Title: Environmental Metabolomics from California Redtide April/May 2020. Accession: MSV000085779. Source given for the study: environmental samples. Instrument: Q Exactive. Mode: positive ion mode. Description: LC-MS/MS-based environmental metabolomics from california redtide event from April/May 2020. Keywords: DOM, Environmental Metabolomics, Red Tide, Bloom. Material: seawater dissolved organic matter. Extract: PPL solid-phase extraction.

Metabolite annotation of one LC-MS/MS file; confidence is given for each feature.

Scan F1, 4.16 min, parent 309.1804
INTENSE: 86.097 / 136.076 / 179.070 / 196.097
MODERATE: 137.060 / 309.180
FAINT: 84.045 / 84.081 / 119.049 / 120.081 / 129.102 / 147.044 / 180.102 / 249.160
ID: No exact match. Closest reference: Ile-Tyr, CCC(C)C(N)C(=O)NC(Cc1ccc(O)cc1)C(=O)O ([M+H]+ 295.1652), shifted by +14.0157 (+CH2). (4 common, 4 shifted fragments) Likely C16H24N2O4, observed as [M+H]+. Suggests one more CH2 (methylated form or homolog). The scaffold is a hypothesis.
Fragment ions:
  84.081 C5H10N+
  86.097 C5H12N+
  119.049 C8H7O+
  120.081 C8H10N+
  129.102 C6H13N2O+
  136.076 C8H10NO+
  137.060 C8H9O2+
  147.044 C9H7O2+
  179.070 C10H11O3+
  196.097 C10H14NO3+
  249.160 C14H21N2O2+ loss of C2H4O2
  309.180 precursor

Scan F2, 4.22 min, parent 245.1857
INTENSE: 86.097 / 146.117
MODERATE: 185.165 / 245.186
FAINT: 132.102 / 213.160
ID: C12H25N2O3+; most likely C12H24N2O3 as [M+H]+. No structure assigned. Class: Carboxylic acids and derivatives.
Fragment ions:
  86.097 C5H12N+
  146.117 C7H16NO2+ loss of C5H9NO
  185.165 C10H21N2O+ loss of C2H4O2
  245.186 precursor
Candidates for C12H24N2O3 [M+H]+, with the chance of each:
  COC(=O)C(CC(C)C)NC(=O)C(N)C(C)C 12%
  other 88%

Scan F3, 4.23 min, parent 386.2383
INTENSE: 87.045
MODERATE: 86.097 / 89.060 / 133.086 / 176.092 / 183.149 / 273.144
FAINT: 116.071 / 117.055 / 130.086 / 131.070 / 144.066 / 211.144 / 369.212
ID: C16H36NO9+; most likely C16H32O9 as [M+NH4]+. No structure assigned.
Fragment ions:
  87.045 C4H7O2+
  89.060 C4H9O2+
  176.092 C7H14NO4+
  369.212 C16H33O9+ loss of NH3
Candidates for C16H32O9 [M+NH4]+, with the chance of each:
  CC(=O)OCCOCCOCCOCCOCCOCCOCCO (in silico) 7%
  COC(=O)CCOCCOCCOCCOCCOCCOCCO 3%
  other 90%

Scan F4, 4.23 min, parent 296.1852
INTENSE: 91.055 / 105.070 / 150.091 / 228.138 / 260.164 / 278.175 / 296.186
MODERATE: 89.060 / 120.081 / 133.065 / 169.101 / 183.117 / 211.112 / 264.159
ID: The ion is C16H26NO4+.
Fragment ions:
  91.055 C7H7+
  105.070 C8H9+
  120.081 C8H10N+
  133.065 C9H9O+
  150.091 C9H12NO+
  169.101 C13H13+
  183.117 C14H15+
  211.112 C15H15O+ loss of CH11NO3
  228.138 C15H18NO+ loss of CH8O3
  260.164 C16H22NO2+ loss of 2 H2O
  264.159 C15H22NO3+ loss of CH4O
  278.175 C16H24NO3+ loss of H2O
  296.186 precursor

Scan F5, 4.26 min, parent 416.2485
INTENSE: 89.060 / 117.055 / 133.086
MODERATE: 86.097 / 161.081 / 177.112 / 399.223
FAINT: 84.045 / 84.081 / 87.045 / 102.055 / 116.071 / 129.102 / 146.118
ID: C17H38NO10+; most likely C17H34O10 as [M+NH4]+. No structure assigned. Class: Carboxylic acids and derivatives.
Fragment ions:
  89.060 C4H9O2+
  117.055 C5H9O3+
  161.081 C7H13O4+
  177.112 C8H17O4+
  399.223 C17H35O10+ loss of NH3
Candidates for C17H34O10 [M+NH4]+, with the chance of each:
  COC(=O)COCCOCCOCCOCCOCCOCCOCCO 43%
  O=C(O)CCOCCOCCOCCOCCOCCOCCOCCO 4%
  other 53%

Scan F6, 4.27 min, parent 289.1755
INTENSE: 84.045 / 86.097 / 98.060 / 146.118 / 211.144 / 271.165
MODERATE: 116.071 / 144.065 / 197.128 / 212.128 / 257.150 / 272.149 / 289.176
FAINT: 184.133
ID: C13H25N2O5+; most likely C13H24N2O5 as [M+H]+. No structure assigned. Class: Carboxylic acids and derivatives.
Fragment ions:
  84.045 C4H6NO+
  86.097 C5H12N+
  98.060 C5H8NO+
  116.071 C5H10NO2+
  144.065 C6H10NO3+
  146.118 C7H16NO2+
  197.128 C10H17N2O2+ loss of C3H8O3
  211.144 C11H19N2O2+ loss of C2H6O3
  212.128 C11H18NO3+ loss of C2H7NO2
  257.150 C12H21N2O4+ loss of CH4O
  271.165 C13H23N2O4+ loss of H2O
  272.149 C13H22NO5+ loss of NH3
  289.176 precursor

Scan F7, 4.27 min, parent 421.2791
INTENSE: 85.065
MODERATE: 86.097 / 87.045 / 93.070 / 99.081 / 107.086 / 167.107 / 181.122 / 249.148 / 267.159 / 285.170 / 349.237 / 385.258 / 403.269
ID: C21H41O8+ fits the precursor and fragments; [M+H]+ of C21H40O8. Structure not assigned.
Fragment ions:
  85.065 C5H9O+
  87.045 C4H7O2+
  93.070 C7H9+
  99.081 C6H11O+
  107.086 C8H11+
  167.107 C10H15O2+
  181.122 C11H17O2+
  349.237 C21H33O4+ loss of H8O4
  385.258 C21H37O6+ loss of 2 H2O
  403.269 C21H39O7+ loss of H2O

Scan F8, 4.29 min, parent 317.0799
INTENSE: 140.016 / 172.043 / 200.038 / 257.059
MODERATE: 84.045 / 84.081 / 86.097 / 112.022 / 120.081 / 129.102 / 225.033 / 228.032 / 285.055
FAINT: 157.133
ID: C12H17N2O6S+; most likely C12H16N2O6S as [M+H]+. No structure assigned. Class: Carboxylic acids and derivatives.
Fragment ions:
  84.045 C4H6NO+
  84.081 C5H10N+
  86.097 C5H12N+
  112.022 C5H6NS+
  120.081 C8H10N+
  129.102 C6H13N2O+
  140.016 C6H6NOS+
  172.043 C7H10NO2S+
  200.038 C8H10NO3S+
  225.033 C9H9N2O3S+ loss of C3H8O3
  228.032 C9H10NO4S+ loss of C3H7NO2
  257.059 C10H13N2O4S+ loss of C2H4O2
  285.055 C11H13N2O5S+ loss of CH4O
Candidates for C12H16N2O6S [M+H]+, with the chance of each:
  COC(=O)CNC(=O)C1CSC2(C(=O)OC)CCC(=O)N12 (in silico) 11%
  other 89%

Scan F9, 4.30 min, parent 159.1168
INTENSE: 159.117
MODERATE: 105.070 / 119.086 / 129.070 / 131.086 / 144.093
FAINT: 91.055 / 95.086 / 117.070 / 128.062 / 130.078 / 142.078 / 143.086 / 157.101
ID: The ion is C12H15+.
Fragment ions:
  91.055 C7H7+ loss of C5H8
  105.070 C8H9+ loss of C4H6
  117.070 C9H9+ loss of C3H6
  119.086 C9H11+ loss of C3H4
  129.070 C10H9+ loss of C2H6
  131.086 C10H11+ loss of C2H4
  143.086 C11H11+ loss of CH4
  144.093 C11H12+•
  159.117 precursor

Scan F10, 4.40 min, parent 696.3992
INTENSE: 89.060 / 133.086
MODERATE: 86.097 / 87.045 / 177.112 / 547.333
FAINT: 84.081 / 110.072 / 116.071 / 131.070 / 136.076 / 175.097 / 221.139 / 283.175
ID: C29H62NO17+; most likely C29H58O17 as [M+NH4]+. No structure assigned. Class: Organooxygen compounds.
Fragment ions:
  87.045 C4H7O2+
  89.060 C4H9O2+
  177.112 C8H17O4+
  547.333 C24H51O13+
Candidates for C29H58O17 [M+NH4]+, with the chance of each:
  OCCOCCOCCOCCOCCOCCOCCOCCOCCOCCOCCOCCOC1OCC(O)C(O)C1O (in silico) 14%
  OCCOCCOCCOCCOCCOCCOCCOCCOCCOCCOCCOCCOC1OC(CO)C(O)C1O (in silico) 4%
  other 82%

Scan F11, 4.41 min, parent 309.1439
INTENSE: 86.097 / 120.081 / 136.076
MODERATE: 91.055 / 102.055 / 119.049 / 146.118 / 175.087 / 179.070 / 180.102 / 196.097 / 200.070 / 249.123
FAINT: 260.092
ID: C15H21N2O5+; most likely C15H20N2O5 as [M+H]+. No structure assigned. Class: Carboxylic acids and derivatives.
Fragment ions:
  86.097 C5H12N+
  91.055 C7H7+
  102.055 C4H8NO2+
  119.049 C8H7O+
  120.081 C8H10N+
  136.076 C8H10NO+
  146.118 C7H16NO2+
  175.087 C10H11N2O+
  179.070 C10H11O3+
  180.102 C10H14NO2+
  196.097 C10H14NO3+
  200.070 C12H10NO2+
Candidates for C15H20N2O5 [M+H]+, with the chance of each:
  COC(=O)CC(N)C(=O)NC(Cc1ccccc1)C(=O)OC 10%
  other 90%

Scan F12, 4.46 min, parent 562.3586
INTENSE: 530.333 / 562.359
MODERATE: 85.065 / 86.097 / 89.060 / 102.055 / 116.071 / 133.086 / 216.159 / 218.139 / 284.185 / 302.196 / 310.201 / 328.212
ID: C28H52NO10+ fits the precursor and fragments; [M+H]+ of C28H51NO10. Structure not assigned.
Fragment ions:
  85.065 C5H9O+
  86.097 C5H12N+
  89.060 C4H9O2+
  102.055 C4H8NO2+
  116.071 C5H10NO2+
  216.159 C11H22NO3+
  218.139 C10H20NO4+
  284.185 C15H26NO4+
  302.196 C15H28NO5+
  310.201 C17H28NO4+
  328.212 C17H30NO5+
  530.333 C27H48NO9+ loss of CH4O
  562.359 precursor
